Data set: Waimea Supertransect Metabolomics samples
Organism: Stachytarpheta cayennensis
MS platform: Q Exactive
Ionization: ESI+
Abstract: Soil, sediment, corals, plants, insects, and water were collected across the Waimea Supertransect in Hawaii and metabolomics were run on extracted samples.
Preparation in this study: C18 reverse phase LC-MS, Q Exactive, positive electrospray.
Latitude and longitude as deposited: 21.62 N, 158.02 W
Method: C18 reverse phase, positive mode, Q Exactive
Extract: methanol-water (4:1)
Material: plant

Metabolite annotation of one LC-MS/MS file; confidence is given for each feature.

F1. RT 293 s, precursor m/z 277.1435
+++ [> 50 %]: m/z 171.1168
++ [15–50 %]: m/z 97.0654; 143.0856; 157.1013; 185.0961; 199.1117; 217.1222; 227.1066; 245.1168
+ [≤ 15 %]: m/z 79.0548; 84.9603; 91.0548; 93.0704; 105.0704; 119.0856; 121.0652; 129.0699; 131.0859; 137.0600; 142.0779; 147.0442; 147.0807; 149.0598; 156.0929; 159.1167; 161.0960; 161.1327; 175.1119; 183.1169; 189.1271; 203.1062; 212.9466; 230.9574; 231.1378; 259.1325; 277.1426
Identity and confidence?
Composition C16H21O4+; not identified further.
Ranked candidates for C16H20O4 [M+H]+: 0.12 C=C(CCC(=O)OC)C1=C(C)CC2OC(=O)C(=C)C2C1; 0.03 Scorpioidin, C=C1C(=O)OC2CC(C)=CCCC(C(=O)OC)=CCC12; 0.85 something else
Peak formulas, by exact mass: 93.0704 C7H9+; 97.0654 C6H9O+; 105.0704 C8H9+; 119.0856 C9H11+; 121.0652 C8H9O+; 129.0699 C10H9+; 131.0859 C10H11+; 137.0600 C8H9O2+; 143.0856 C11H11+; 147.0442 C9H7O2+; 147.0807 C10H11O+; 149.0598 C9H9O2+; 157.1013 C12H13+; 159.1167 C12H15+; 161.0960 C11H13O+; 161.1327 C12H17+; 171.1168 C13H15+; 175.1119 C12H15O+; 185.0961 C13H13O+; 189.1271 C13H17O+; 199.1117 C14H15O+; 203.1062 C13H15O2+; 217.1222 C14H17O2+; 227.1066 C15H15O2+; 231.1378 C15H19O2+; 245.1168 C15H17O3+; 259.1325 C16H19O3+; 277.1426 C16H21O4+ (precursor)

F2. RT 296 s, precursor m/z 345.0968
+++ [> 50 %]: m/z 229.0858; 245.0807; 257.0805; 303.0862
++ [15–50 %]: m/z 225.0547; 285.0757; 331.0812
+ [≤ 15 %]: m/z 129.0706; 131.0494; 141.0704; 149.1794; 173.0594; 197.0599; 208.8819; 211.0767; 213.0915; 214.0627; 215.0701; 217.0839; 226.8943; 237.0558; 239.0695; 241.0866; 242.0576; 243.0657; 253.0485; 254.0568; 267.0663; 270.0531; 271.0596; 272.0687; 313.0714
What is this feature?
Likely formula C18H16O7 ([M+H]+, ion C18H17O7+).
Ranked candidates for C18H16O7 [M+H]+: 0.10 Trypacidin, COC(=O)C1=CC(=O)C=C(OC)C12Oc1cc(C)cc(OC)c1C2=O; 0.05 COC(=O)C12Oc3cc(C)cc(O)c3C(=O)C1=CC=CC2OC(C)=O; 0.03 COC(=O)c1c(O)cc2c(c1C)Oc1cc(OC)cc(C)c1C(=O)O2 (in silico); 0.82 something else
Peak formulas, by exact mass: 173.0594 C11H9O2+; 197.0599 C13H9O2+; 213.0915 C14H13O2+; 215.0701 C13H11O3+; 225.0547 C14H9O3+; 229.0858 C14H13O3+; 237.0558 C15H9O3+; 241.0866 C15H13O3+; 243.0657 C14H11O4+; 245.0807 C14H13O4+; 257.0805 C15H13O4+; 267.0663 C16H11O4+; 285.0757 C16H13O5+; 303.0862 C16H15O6+; 313.0714 C17H13O6+; 331.0812 C17H15O7+

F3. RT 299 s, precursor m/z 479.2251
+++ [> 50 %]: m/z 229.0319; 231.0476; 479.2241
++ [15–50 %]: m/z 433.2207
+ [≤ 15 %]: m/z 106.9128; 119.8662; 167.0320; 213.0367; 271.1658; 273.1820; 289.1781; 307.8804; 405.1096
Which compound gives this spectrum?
Likely formula C23H36O9 ([M+Na]+, ion C23H36NaO9+).
Peak formulas, by exact mass: 229.0319 C7H10NaO7+; 231.0476 C7H12NaO7+; 289.1781 C16H26NaO3+; 433.2207 C22H34NaO7+; 479.2241 C23H36NaO9+ (precursor)

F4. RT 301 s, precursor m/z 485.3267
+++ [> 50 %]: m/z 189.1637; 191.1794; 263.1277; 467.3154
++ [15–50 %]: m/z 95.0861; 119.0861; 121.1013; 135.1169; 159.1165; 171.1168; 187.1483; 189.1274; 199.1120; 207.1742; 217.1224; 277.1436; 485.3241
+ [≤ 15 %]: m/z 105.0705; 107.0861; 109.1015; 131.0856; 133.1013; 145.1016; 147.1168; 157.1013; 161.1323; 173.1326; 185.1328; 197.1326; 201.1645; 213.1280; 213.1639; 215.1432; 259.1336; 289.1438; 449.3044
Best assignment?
Composition C30H45O5+; not identified further.
Peak formulas, by exact mass: 95.0861 C7H11+; 105.0705 C8H9+; 107.0861 C8H11+; 109.1015 C8H13+; 119.0861 C9H11+; 121.1013 C9H13+; 131.0856 C10H11+; 133.1013 C10H13+; 135.1169 C10H15+; 145.1016 C11H13+; 147.1168 C11H15+; 157.1013 C12H13+; 159.1165 C12H15+; 161.1323 C12H17+; 171.1168 C13H15+; 173.1326 C13H17+; 185.1328 C14H17+; 187.1483 C14H19+; 189.1274 C13H17O+; 189.1637 C14H21+; 191.1794 C14H23+; 197.1326 C15H17+; 199.1120 C14H15O+; 201.1645 C15H21+; 207.1742 C14H23O+; 213.1280 C15H17O+; 213.1639 C16H21+; 215.1432 C15H19O+; 217.1224 C14H17O2+; 259.1336 C16H19O3+; 263.1277 C15H19O4+; 277.1436 C16H21O4+; 289.1438 C17H21O4+; 449.3044 C30H41O3+; 467.3154 C30H43O4+; 485.3241 C30H45O5+ (precursor)

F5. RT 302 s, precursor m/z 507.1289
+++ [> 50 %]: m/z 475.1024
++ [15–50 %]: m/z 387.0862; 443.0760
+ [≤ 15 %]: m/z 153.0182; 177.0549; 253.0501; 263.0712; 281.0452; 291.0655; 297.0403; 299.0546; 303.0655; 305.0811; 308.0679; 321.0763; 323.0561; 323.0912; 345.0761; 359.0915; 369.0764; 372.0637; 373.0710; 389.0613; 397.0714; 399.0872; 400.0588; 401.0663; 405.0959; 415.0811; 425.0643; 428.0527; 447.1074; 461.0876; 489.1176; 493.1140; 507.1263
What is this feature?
The ion is best explained as C27H23O10+.
Peak formulas, by exact mass: 153.0182 C7H5O4+; 297.0403 C16H9O6+; 299.0546 C16H11O6+; 369.0764 C23H13O5+; 387.0862 C23H15O6+; 415.0811 C24H15O7+; 443.0760 C25H15O8+; 475.1024 C26H19O9+; 507.1263 C27H23O10+ (precursor)

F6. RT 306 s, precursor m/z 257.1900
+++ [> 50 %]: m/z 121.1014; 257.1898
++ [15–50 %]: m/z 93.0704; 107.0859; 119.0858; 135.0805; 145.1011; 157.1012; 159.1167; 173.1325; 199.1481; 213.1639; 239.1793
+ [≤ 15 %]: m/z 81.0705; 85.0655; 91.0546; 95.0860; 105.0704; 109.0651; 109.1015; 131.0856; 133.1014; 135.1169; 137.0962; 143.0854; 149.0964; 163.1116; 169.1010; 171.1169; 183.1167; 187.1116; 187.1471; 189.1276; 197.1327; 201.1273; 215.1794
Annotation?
Composition C18H25O+; not identified further. Class: Prenol lipids.
Peak formulas, by exact mass: 81.0705 C6H9+; 85.0655 C5H9O+; 91.0546 C7H7+; 93.0704 C7H9+; 95.0860 C7H11+; 105.0704 C8H9+; 107.0859 C8H11+; 109.0651 C7H9O+; 109.1015 C8H13+; 119.0858 C9H11+; 121.1014 C9H13+; 131.0856 C10H11+; 133.1014 C10H13+; 135.0805 C9H11O+; 135.1169 C10H15+; 137.0962 C9H13O+; 143.0854 C11H11+; 145.1011 C11H13+; 149.0964 C10H13O+; 157.1012 C12H13+; 159.1167 C12H15+; 163.1116 C11H15O+; 169.1010 C13H13+; 171.1169 C13H15+; 173.1325 C13H17+; 183.1167 C14H15+; 187.1116 C13H15O+; 189.1276 C13H17O+; 197.1327 C15H17+; 199.1481 C15H19+; 201.1273 C14H17O+; 213.1639 C16H21+; 215.1794 C16H23+; 239.1793 C18H23+; 257.1898 C18H25O+ (precursor)

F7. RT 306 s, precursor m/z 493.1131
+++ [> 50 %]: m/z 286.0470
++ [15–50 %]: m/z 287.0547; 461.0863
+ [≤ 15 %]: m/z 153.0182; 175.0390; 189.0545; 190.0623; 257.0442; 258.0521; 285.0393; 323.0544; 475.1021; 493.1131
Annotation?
Composition C26H21O10+; not identified further.
Peak formulas, by exact mass: 190.0623 C11H10O3+•; 257.0442 C14H9O5+; 286.0470 C15H10O6+•; 287.0547 C15H11O6+; 461.0863 C25H17O9+; 493.1131 C26H21O10+ (precursor)

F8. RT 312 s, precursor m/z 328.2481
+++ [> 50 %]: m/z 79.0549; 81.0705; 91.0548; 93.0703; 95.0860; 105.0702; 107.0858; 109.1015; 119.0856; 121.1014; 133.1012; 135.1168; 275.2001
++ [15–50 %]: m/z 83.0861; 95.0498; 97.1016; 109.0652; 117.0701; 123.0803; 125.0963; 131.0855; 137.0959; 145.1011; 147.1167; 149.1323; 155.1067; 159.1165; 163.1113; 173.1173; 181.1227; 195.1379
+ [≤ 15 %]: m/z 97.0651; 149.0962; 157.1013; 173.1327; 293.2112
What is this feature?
Likely formula C18H30O4 ([M+NH4]+, ion C18H34NO4+).
Peak formulas, by exact mass: 79.0549 C6H7+; 81.0705 C6H9+; 83.0861 C6H11+; 91.0548 C7H7+; 93.0703 C7H9+; 95.0498 C6H7O+; 95.0860 C7H11+; 97.0651 C6H9O+; 97.1016 C7H13+; 105.0702 C8H9+; 107.0858 C8H11+; 109.0652 C7H9O+; 109.1015 C8H13+; 117.0701 C9H9+; 119.0856 C9H11+; 121.1014 C9H13+; 123.0803 C8H11O+; 125.0963 C8H13O+; 131.0855 C10H11+; 133.1012 C10H13+; 135.1168 C10H15+; 137.0959 C9H13O+; 145.1011 C11H13+; 147.1167 C11H15+; 149.0962 C10H13O+; 149.1323 C11H17+; 155.1067 C9H15O2+; 157.1013 C12H13+; 159.1165 C12H15+; 163.1113 C11H15O+; 173.1173 C9H17O3+; 173.1327 C13H17+; 181.1227 C11H17O2+; 195.1379 C12H19O2+; 293.2112 C18H29O3+

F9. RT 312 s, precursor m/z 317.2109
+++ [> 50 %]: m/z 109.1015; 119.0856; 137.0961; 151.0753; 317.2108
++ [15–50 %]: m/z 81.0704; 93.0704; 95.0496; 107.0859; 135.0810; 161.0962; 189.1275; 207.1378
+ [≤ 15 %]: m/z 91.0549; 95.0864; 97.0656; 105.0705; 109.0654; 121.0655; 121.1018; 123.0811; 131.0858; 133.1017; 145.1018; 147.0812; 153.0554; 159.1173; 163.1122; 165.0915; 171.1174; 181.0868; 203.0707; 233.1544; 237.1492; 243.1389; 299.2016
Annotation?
Composition C20H29O3+; not identified further.
Peak formulas, by exact mass: 81.0704 C6H9+; 91.0549 C7H7+; 93.0704 C7H9+; 95.0496 C6H7O+; 95.0864 C7H11+; 97.0656 C6H9O+; 105.0705 C8H9+; 107.0859 C8H11+; 109.0654 C7H9O+; 109.1015 C8H13+; 119.0856 C9H11+; 121.0655 C8H9O+; 121.1018 C9H13+; 123.0811 C8H11O+; 131.0858 C10H11+; 133.1017 C10H13+; 135.0810 C9H11O+; 137.0961 C9H13O+; 145.1018 C11H13+; 147.0812 C10H11O+; 151.0753 C9H11O2+; 153.0554 C8H9O3+; 159.1173 C12H15+; 161.0962 C11H13O+; 163.1122 C11H15O+; 165.0915 C10H13O2+; 171.1174 C13H15+; 181.0868 C10H13O3+; 189.1275 C13H17O+; 203.0707 C12H11O3+; 207.1378 C13H19O2+; 233.1544 C15H21O2+; 237.1492 C14H21O3+; 243.1389 C16H19O2+; 299.2016 C20H27O2+; 317.2108 C20H29O3+ (precursor)

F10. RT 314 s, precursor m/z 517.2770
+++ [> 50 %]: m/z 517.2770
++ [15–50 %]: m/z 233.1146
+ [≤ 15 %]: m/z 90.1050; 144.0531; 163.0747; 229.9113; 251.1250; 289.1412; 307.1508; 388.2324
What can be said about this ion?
Likely formula C27H42O8 ([M+Na]+, ion C27H42NaO8+).
Peak formulas, by exact mass: 233.1146 C12H18NaO3+; 251.1250 C12H20NaO4+; 289.1412 C15H22NaO4+; 517.2770 C27H42NaO8+ (precursor)

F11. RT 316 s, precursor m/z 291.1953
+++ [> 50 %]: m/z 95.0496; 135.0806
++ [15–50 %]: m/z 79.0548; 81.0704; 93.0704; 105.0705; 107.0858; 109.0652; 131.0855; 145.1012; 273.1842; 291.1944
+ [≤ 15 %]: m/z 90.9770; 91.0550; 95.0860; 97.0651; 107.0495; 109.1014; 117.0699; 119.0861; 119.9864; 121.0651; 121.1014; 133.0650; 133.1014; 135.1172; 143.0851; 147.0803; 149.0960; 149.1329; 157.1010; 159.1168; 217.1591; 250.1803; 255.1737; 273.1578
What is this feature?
Composition C18H27O3+; not identified further.
Peak formulas, by exact mass: 79.0548 C6H7+; 81.0704 C6H9+; 91.0550 C7H7+; 93.0704 C7H9+; 95.0496 C6H7O+; 95.0860 C7H11+; 97.0651 C6H9O+; 105.0705 C8H9+; 107.0495 C7H7O+; 107.0858 C8H11+; 109.0652 C7H9O+; 109.1014 C8H13+; 117.0699 C9H9+; 119.0861 C9H11+; 121.0651 C8H9O+; 121.1014 C9H13+; 131.0855 C10H11+; 133.0650 C9H9O+; 133.1014 C10H13+; 135.0806 C9H11O+; 135.1172 C10H15+; 143.0851 C11H11+; 145.1012 C11H13+; 147.0803 C10H11O+; 149.0960 C10H13O+; 149.1329 C11H17+; 157.1010 C12H13+; 159.1168 C12H15+; 217.1591 C15H21O+; 291.1944 C18H27O3+ (precursor)

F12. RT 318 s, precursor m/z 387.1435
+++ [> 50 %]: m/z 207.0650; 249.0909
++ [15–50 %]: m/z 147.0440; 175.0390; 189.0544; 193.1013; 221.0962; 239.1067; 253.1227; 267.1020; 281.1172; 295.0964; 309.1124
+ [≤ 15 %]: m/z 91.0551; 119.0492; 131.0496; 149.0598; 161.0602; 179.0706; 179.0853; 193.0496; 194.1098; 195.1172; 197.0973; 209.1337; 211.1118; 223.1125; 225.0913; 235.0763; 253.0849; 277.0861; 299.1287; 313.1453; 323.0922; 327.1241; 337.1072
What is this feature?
Likely formula C21H22O7 ([M+H]+, ion C21H23O7+).
Peak formulas, by exact mass: 91.0551 C7H7+; 119.0492 C8H7O+; 131.0496 C9H7O+; 147.0440 C9H7O2+; 149.0598 C9H9O2+; 161.0602 C10H9O2+; 175.0390 C10H7O3+; 179.0706 C10H11O3+; 179.0853 C14H11+; 189.0544 C11H9O3+; 193.0496 C10H9O4+; 193.1013 C15H13+; 195.1172 C15H15+; 197.0973 C14H13O+; 207.0650 C11H11O4+; 209.1337 C16H17+; 211.1118 C15H15O+; 221.0962 C16H13O+; 223.1125 C16H15O+; 225.0913 C15H13O2+; 235.0763 C16H11O2+; 239.1067 C16H15O2+; 249.0909 C17H13O2+; 253.1227 C17H17O2+; 267.1020 C17H15O3+; 277.0861 C18H13O3+; 281.1172 C18H17O3+; 295.0964 C18H15O4+; 309.1124 C19H17O4+; 327.1241 C19H19O5+; 337.1072 C20H17O5+

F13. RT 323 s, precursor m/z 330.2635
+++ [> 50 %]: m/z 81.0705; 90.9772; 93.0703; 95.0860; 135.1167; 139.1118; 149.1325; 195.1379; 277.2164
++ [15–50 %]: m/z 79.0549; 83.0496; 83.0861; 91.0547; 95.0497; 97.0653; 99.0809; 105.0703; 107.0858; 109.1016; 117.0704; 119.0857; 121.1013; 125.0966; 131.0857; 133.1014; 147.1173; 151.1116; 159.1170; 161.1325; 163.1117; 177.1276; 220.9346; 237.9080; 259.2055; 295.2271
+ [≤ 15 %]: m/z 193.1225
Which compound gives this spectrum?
Likely formula C18H32O4 ([M+NH4]+, ion C18H36NO4+).
Peak formulas, by exact mass: 79.0549 C6H7+; 81.0705 C6H9+; 83.0496 C5H7O+; 83.0861 C6H11+; 91.0547 C7H7+; 93.0703 C7H9+; 95.0497 C6H7O+; 95.0860 C7H11+; 97.0653 C6H9O+; 99.0809 C6H11O+; 105.0703 C8H9+; 107.0858 C8H11+; 109.1016 C8H13+; 117.0704 C9H9+; 119.0857 C9H11+; 121.1013 C9H13+; 125.0966 C8H13O+; 131.0857 C10H11+; 133.1014 C10H13+; 135.1167 C10H15+; 139.1118 C9H15O+; 147.1173 C11H15+; 149.1325 C11H17+; 151.1116 C10H15O+; 159.1170 C12H15+; 161.1325 C12H17+; 163.1117 C11H15O+; 177.1276 C12H17O+; 259.2055 C18H27O+; 277.2164 C18H29O2+; 295.2271 C18H31O3+

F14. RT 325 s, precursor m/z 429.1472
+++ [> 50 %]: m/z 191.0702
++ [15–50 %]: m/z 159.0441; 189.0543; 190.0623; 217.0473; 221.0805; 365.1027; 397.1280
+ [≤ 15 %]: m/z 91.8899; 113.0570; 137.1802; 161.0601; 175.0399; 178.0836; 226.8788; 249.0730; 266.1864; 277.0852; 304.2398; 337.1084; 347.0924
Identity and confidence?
No annotation.

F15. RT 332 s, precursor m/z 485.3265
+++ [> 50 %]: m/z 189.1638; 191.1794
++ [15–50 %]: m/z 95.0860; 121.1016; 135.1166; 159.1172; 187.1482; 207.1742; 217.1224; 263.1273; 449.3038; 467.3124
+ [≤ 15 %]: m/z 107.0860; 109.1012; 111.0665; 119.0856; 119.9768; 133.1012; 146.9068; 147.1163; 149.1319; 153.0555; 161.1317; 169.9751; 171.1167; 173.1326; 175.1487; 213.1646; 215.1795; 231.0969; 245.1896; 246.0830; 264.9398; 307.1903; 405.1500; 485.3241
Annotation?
Composition C30H45O5+; not identified further.
Peak formulas, by exact mass: 95.0860 C7H11+; 107.0860 C8H11+; 109.1012 C8H13+; 119.0856 C9H11+; 121.1016 C9H13+; 133.1012 C10H13+; 135.1166 C10H15+; 147.1163 C11H15+; 149.1319 C11H17+; 153.0555 C8H9O3+; 159.1172 C12H15+; 171.1167 C13H15+; 173.1326 C13H17+; 175.1487 C13H19+; 187.1482 C14H19+; 189.1638 C14H21+; 191.1794 C14H23+; 207.1742 C14H23O+; 213.1646 C16H21+; 215.1795 C16H23+; 217.1224 C14H17O2+; 245.1896 C17H25O+; 263.1273 C15H19O4+; 307.1903 C18H27O4+; 485.3241 C30H45O5+ (precursor)

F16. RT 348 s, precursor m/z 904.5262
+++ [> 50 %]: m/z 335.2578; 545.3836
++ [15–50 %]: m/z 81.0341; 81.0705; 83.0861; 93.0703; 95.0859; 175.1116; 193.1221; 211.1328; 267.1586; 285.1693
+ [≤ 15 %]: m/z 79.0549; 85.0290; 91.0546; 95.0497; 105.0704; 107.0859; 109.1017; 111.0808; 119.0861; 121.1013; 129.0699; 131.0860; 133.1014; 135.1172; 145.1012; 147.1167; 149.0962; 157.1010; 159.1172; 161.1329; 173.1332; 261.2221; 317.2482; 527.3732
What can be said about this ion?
Likely formula C45H74O17 ([M+NH4]+, ion C45H78NO17+).
Peak formulas, by exact mass: 79.0549 C6H7+; 81.0341 C5H5O+; 81.0705 C6H9+; 83.0861 C6H11+; 85.0290 C4H5O2+; 91.0546 C7H7+; 93.0703 C7H9+; 95.0497 C6H7O+; 95.0859 C7H11+; 105.0704 C8H9+; 107.0859 C8H11+; 109.1017 C8H13+; 111.0808 C7H11O+; 119.0861 C9H11+; 121.1013 C9H13+; 129.0699 C10H9+; 131.0860 C10H11+; 133.1014 C10H13+; 135.1172 C10H15+; 145.1012 C11H13+; 147.1167 C11H15+; 149.0962 C10H13O+; 157.1010 C12H13+; 159.1172 C12H15+; 175.1116 C12H15O+; 193.1221 C12H17O2+; 211.1328 C12H19O3+; 261.2221 C18H29O+; 285.1693 C15H25O5+; 335.2578 C21H35O3+; 527.3732 C33H51O5+; 545.3836 C33H53O6+

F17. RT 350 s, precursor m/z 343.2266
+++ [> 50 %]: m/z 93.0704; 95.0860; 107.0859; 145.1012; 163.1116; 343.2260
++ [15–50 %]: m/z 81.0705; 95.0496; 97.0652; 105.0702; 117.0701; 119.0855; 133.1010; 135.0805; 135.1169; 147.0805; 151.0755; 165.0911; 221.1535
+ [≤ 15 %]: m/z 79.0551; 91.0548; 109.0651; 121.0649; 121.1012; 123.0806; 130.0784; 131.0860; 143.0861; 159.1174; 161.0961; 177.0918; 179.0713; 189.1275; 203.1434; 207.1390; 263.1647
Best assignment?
Composition C22H31O3+; not identified further.
Peak formulas, by exact mass: 79.0551 C6H7+; 81.0705 C6H9+; 91.0548 C7H7+; 93.0704 C7H9+; 95.0496 C6H7O+; 95.0860 C7H11+; 97.0652 C6H9O+; 105.0702 C8H9+; 107.0859 C8H11+; 109.0651 C7H9O+; 117.0701 C9H9+; 119.0855 C9H11+; 121.0649 C8H9O+; 121.1012 C9H13+; 123.0806 C8H11O+; 131.0860 C10H11+; 133.1010 C10H13+; 135.0805 C9H11O+; 135.1169 C10H15+; 143.0861 C11H11+; 145.1012 C11H13+; 147.0805 C10H11O+; 151.0755 C9H11O2+; 159.1174 C12H15+; 161.0961 C11H13O+; 163.1116 C11H15O+; 165.0911 C10H13O2+; 177.0918 C11H13O2+; 179.0713 C10H11O3+; 189.1275 C13H17O+; 203.1434 C14H19O+; 207.1390 C13H19O2+; 221.1535 C14H21O2+; 263.1647 C16H23O3+; 343.2260 C22H31O3+ (precursor)

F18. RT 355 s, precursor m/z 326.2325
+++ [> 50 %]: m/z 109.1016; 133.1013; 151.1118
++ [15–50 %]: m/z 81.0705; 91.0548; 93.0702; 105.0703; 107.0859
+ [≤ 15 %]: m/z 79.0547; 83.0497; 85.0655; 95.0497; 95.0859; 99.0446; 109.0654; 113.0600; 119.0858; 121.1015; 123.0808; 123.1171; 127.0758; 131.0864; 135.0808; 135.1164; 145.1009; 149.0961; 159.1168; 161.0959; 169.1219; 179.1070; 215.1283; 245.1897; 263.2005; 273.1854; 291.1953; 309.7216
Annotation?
Composition C18H32NO4+; not identified further.
Peak formulas, by exact mass: 79.0547 C6H7+; 81.0705 C6H9+; 83.0497 C5H7O+; 85.0655 C5H9O+; 91.0548 C7H7+; 93.0702 C7H9+; 95.0859 C7H11+; 99.0446 C5H7O2+; 105.0703 C8H9+; 107.0859 C8H11+; 109.0654 C7H9O+; 109.1016 C8H13+; 119.0858 C9H11+; 123.1171 C9H15+; 127.0758 C7H11O2+; 133.1013 C10H13+; 151.1118 C10H15O+; 161.0959 C11H13O+; 169.1219 C10H17O2+; 179.1070 C11H15O2+; 273.1854 C18H25O2+; 291.1953 C18H27O3+
